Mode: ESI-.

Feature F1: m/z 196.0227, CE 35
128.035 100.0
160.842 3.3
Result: Ion formula C6H7NNaO5-; adduct and structure open. This ion alone may not settle the call. Confidence 0.95. Retention 124 s.
Fragment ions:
  128.035: C5H6NO3-

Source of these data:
Sample origin: Homo sapiens
Mass spectrometer: Thermo Fusion Tribrid Orbitrap
Material: colon biopsy
Clinical group: ulcerative colitis
Treatment: before FMT-AID
Sample metadata: sample source: Biopsy; factor: Pre-FMT; chromatography: Reversed phase; ACQUITY UPLC CSH C18 (100 x 1 mm, 1.7 um)
Project: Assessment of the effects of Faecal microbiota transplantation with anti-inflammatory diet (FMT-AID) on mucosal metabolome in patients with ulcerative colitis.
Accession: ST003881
